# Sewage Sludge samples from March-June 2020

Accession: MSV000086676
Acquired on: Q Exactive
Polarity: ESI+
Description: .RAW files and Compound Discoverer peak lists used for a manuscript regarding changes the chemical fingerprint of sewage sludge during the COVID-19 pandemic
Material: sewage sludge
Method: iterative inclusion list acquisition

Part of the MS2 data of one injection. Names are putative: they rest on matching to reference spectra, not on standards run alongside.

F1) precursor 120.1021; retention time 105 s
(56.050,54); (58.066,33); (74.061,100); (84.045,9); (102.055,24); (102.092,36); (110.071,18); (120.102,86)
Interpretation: Ion C5H14NO2+, likely [M+H]+ of C5H13NO2; structure open.
Annotated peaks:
- 120.102 precursor
- 102.092 C5H12NO+ loss of H2O
- 74.061 C3H8NO+ loss of C2H6O
- 58.066 C3H8N+ loss of C2H6O2
- 56.050 C3H6N+ loss of C2H8O2
Possible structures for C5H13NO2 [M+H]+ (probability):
- 2-(ethylamino)propane-1,1-diol, CCNC(C)C(O)O: 0.35
- something else: 0.65

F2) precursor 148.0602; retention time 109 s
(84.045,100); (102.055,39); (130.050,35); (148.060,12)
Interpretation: [M+H]+ of glutamic acid (C5H9NO4); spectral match. NC(CCC(=O)O)C(=O)O. Compound class: Organic acids and derivatives > Carboxylic acids and derivatives.
Annotated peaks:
- 148.060 precursor
- 130.050 C5H8NO3+ loss of H2O
- 102.055 C4H8NO2+ loss of CH2O2
- 84.045 C4H6NO+ loss of CH2O2 + H2O

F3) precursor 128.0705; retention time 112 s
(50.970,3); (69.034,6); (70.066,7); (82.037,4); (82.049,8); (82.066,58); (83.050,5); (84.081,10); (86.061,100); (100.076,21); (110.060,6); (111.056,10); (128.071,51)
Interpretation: Composition C6H10NO2+; not identified further.
Annotated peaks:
- 128.071 precursor
- 110.060 C6H8NO+ loss of H2O
- 100.076 C5H10NO+ loss of CO
- 86.061 C4H8NO+ loss of C2H2O
- 84.081 C5H10N+ loss of CO2
- 83.050 C5H7O+ loss of CH3NO
- 82.066 C5H8N+ loss of CH2O2
- 70.066 C4H8N+ loss of C2H2O2
- 69.034 C4H5O+ loss of C2H5NO

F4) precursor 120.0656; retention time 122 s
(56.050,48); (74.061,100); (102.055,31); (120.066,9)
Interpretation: Composition C4H10NO3+; not identified further. Likely class: Carboxylic acids and derivatives.
Annotated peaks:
- 120.066 precursor
- 102.055 C4H8NO2+ loss of H2O
- 74.061 C3H8NO+ loss of CH2O2
- 56.050 C3H6N+ loss of CH2O2 + H2O

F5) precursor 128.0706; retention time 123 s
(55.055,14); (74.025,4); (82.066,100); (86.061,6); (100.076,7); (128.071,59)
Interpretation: Composition C6H10NO2+; not identified further.
Annotated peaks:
- 128.071 precursor
- 100.076 C5H10NO+ loss of CO
- 86.061 C4H8NO+ loss of C2H2O
- 82.066 C5H8N+ loss of CH2O2
- 74.025 C2H4NO2+ loss of C4H6
- 55.055 C4H7+ loss of C2H3NO2

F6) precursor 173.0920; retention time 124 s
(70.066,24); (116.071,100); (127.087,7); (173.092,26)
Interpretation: [M+H]+ of C7H12N2O3: Glycyl-L-proline, NCC(=O)N1CCCC1C(=O)O, or an isomer much like it. Likely class: Carboxylic acids and derivatives.
Annotated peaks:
- 173.092 precursor
- 127.087 C6H11N2O+ loss of CH2O2
- 116.071 C5H10NO2+ loss of C2H3NO
- 70.066 C4H8N+ loss of C3H5NO3
Possible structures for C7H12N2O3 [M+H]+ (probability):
- Glycyl-L-proline, NCC(=O)N1CCCC1C(=O)O: 0.90
- something else: 0.10

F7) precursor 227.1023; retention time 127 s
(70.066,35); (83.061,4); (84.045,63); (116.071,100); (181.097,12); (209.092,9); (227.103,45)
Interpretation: Level 2: PyroGlu-Pro | C10H14N2O4 | [M+H]+ | O=C1CCC(C(=O)N2CCCC2C(=O)O)N1. Compound class: Organic acids and derivatives > Carboxylic acids and derivatives.
Annotated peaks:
- 227.103 precursor
- 209.092 C10H13N2O3+ loss of H2O
- 181.097 C9H13N2O2+ loss of CH2O2
- 116.071 C5H10NO2+ loss of C5H5NO2
- 84.045 C4H6NO+ (*C1CCC(=O)N1)
- 70.066 C4H8N+ pyrrolinium (proline/pyrrolidine immonium)

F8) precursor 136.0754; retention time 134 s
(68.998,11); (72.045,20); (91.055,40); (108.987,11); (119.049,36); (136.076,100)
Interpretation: Composition C8H10NO+; not identified further.
Annotated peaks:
- 136.076 precursor
- 119.049 C8H7O+ loss of NH3
- 91.055 C7H7+ loss of CH3NO
- 72.045 C3H6NO+ loss of C5H4

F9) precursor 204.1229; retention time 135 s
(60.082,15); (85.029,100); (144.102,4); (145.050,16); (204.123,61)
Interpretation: Composition C9H18NO4+; not identified further. Likely class: Carboxylic acids and derivatives.
Annotated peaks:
- 204.123 precursor
- 145.050 C6H9O4+ loss of C3H9N
- 85.029 C4H5O2+ loss of C5H13NO2
- 60.082 C3H10N+ loss of C6H8O4

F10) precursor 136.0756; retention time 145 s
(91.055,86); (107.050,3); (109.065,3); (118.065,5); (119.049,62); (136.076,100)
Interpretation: Composition C8H10NO+; not identified further. Possibly formed in the source.
Annotated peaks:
- 136.076 precursor
- 119.049 C8H7O+ loss of NH3
- 118.065 C8H8N+ loss of H2O
- 91.055 C7H7+ loss of CH3NO

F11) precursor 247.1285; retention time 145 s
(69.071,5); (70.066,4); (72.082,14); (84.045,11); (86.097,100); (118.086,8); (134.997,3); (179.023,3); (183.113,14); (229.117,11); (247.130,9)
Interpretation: Ion C10H19N2O5+, likely [M+H]+ of C10H18N2O5; structure open. Likely class: Carboxylic acids and derivatives.
Annotated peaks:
- 247.130 precursor
- 183.113 C9H15N2O2+ loss of CH2O2 + H2O
- 118.086 C5H12NO2+ loss of C5H7NO3
- 86.097 C5H12N+ loss of C5H7NO5
- 84.045 C4H6NO+ loss of C6H13NO4
- 72.082 C4H10N+ loss of C6H9NO5
- 69.071 C5H9+ loss of C5H10N2O5
Possible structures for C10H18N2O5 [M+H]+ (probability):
- Ile-Asp, CCC(C)C(N)C(=O)NC(CC(=O)O)C(=O)O: 0.14
- Leu-Asp, CC(C)CC(N)C(=O)NC(CC(=O)O)C(=O)O: 0.12
- Asp-Ile, CCC(C)C(NC(=O)C(N)CC(=O)O)C(=O)O: 0.03
- something else: 0.71

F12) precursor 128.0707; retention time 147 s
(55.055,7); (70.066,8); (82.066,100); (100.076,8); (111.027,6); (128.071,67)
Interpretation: Composition C6H10NO2+; not identified further.
Annotated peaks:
- 128.071 precursor
- 100.076 C5H10NO+ loss of CO
- 82.066 C5H8N+ loss of CH2O2
- 70.066 C4H8N+ loss of C2H2O2
- 55.055 C4H7+ loss of C2H3NO2

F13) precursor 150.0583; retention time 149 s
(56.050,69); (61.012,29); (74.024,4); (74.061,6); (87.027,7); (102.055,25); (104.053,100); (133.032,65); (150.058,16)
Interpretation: [M+H]+ of Methionine (C5H11NO2S); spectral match. C(N)(CCSC)C(=O)O. Compound class: Organic acids and derivatives > Carboxylic acids and derivatives.
Annotated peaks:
- 150.058 precursor
- 133.032 C5H9O2S+ loss of NH3
- 104.053 C4H10NS+ loss of CH2O2
- 102.055 C4H8NO2+ loss of CH4S
- 87.027 C4H7S+ loss of CH5NO2
- 74.061 C3H8NO+ loss of C2H4OS
- 74.024 C2H4NO2+ loss of C3H8S
- 61.012 C2H5S+ loss of C3H7NO2
- 56.050 C3H6N+ loss of C2H6O2S

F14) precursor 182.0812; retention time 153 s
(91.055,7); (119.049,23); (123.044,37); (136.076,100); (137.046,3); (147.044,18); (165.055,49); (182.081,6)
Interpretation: Tyrosine, C9H11NO3, [M+H]+, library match (level 2). SMILES O=C(O)C(N)Cc1ccc(O)cc1. Class: Carboxylic acids and derivatives.
Annotated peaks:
- 182.081 precursor
- 165.055 C9H9O3+ loss of NH3
- 147.044 C9H7O2+ loss of H2O + NH3
- 136.076 C8H10NO+ loss of CH2O2
- 123.044 C7H7O2+ loss of C2H5NO
- 119.049 C8H7O+ loss of CH5NO2
- 91.055 C7H7+ loss of C2H5NO3

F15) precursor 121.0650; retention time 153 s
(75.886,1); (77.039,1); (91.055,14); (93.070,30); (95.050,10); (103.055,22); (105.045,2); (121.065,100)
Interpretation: Composition C8H9O+; not identified further.
Annotated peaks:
- 121.065 precursor
- 103.055 C8H7+ loss of H2O
- 95.050 C6H7O+ loss of C2H2
- 93.070 C7H9+ loss of CO
- 91.055 C7H7+ loss of CH2O

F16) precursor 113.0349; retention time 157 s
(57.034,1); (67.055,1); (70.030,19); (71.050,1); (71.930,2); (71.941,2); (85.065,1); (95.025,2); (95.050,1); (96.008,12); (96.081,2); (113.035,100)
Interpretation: Uracil, C4H4N2O2, [M+H]+, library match (level 2). SMILES O=c1cc[nH]c(=O)[nH]1. (Organoheterocyclic compounds / Diazines).
Annotated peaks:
- 113.035 precursor
- 96.008 C4H2NO2+ loss of NH3
- 95.025 C4H3N2O+ loss of H2O
- 70.030 C3H4NO+ loss of HNCO

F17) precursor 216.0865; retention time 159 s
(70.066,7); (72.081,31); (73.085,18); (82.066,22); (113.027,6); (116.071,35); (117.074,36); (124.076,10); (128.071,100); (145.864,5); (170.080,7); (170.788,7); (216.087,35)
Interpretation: Ion C9H14NO5+, likely [M+H]+ of C9H13NO5; structure open. Likely class: Carboxylic acids and derivatives.
Annotated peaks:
- 216.087 precursor
- 128.071 C6H10NO2+ loss of C3H4O3
- 124.076 C7H10NO+ loss of C2H4O4
- 116.071 C5H10NO2+ loss of C4H4O3
- 82.066 C5H8N+ loss of C4H6O5
- 72.081 C4H10N+ loss of C5H4O5
- 70.066 C4H8N+ loss of C5H6O5
Possible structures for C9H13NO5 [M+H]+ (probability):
- O=C(O)C(=O)CCN1CCCC1C(=O)O (in silico): 0.18
- Succinyl-L-proline, O=C(O)CCC(=O)N1CCCC1C(=O)O: 0.07
- something else: 0.75

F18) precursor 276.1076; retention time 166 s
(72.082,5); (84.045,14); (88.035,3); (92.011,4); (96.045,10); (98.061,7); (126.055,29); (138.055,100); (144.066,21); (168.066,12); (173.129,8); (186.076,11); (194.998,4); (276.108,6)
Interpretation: Composition C11H18NO7+; not identified further. Likely class: Organooxygen compounds.
Annotated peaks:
- 276.108 precursor
- 186.076 C8H12NO4+ loss of C3H6O3
- 168.066 C8H10NO3+ loss of C3H8O4
- 144.066 C6H10NO3+ loss of C5H8O4
- 138.055 C7H8NO2+ loss of C4H10O5
- 126.055 C6H8NO2+ loss of C5H10O5
- 98.061 C5H8NO+ loss of C6H10O6
- 96.045 C5H6NO+ loss of C6H12O6
- 84.045 C4H6NO+ loss of C7H12O6
- 72.082 C4H10N+

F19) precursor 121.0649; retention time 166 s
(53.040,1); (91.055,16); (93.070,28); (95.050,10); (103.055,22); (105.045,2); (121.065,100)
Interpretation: Composition C8H9O+; not identified further.
Annotated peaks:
- 121.065 precursor
- 103.055 C8H7+ loss of H2O
- 95.050 C6H7O+ loss of C2H2
- 93.070 C7H9+ loss of CO
- 91.055 C7H7+ loss of CH2O
- 53.040 C4H5+ loss of C4H4O

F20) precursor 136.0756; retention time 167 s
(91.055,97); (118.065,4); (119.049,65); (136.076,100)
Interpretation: Composition C8H10NO+; not identified further. Possibly formed in the source.
Annotated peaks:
- 136.076 precursor
- 119.049 C8H7O+ loss of NH3
- 118.065 C8H8N+ loss of H2O
- 91.055 C7H7+ loss of CH3NO

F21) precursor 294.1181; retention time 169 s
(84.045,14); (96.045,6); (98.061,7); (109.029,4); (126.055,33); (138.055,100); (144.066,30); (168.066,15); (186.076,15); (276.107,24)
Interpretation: C11H19NO8, seen as [M+H]+. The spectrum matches N-Acetylmuramic Acid, C1(CO)OC(O)C(NC(C)=O)C(OC(C)C(=O)O)C1O (MSI level 2). Compound class: Organic oxygen compounds / Organooxygen compounds.
Annotated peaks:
- 186.076 C8H12NO4+ loss of C3H8O4
- 168.066 C8H10NO3+ loss of C3H10O5
- 144.066 C6H10NO3+ loss of C5H10O5
- 138.055 C7H8NO2+ loss of C4H12O6
- 126.055 C6H8NO2+ loss of C5H12O6
- 109.029 C6H5O2+ loss of C5H15NO6
- 98.061 C5H8NO+ loss of C6H12O7
- 96.045 C5H6NO+ loss of C6H14O7
- 84.045 C4H6NO+

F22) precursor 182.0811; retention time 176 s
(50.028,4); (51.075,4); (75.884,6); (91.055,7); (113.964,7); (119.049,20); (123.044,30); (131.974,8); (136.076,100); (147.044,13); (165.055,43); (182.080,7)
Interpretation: Tyrosine, C9H11NO3, [M+H]+, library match (level 2). SMILES NC(Cc1ccc(O)cc1)C(=O)O. Compound class: Organic acids and derivatives > Carboxylic acids and derivatives.
Annotated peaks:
- 182.080 precursor
- 165.055 C9H9O3+ loss of NH3
- 147.044 C9H7O2+ loss of H2O + NH3
- 136.076 C8H10NO+ loss of CH2O2
- 123.044 C7H7O2+ loss of C2H5NO
- 119.049 C8H7O+ loss of CH5NO2
- 91.055 C7H7+ loss of C2H5NO3
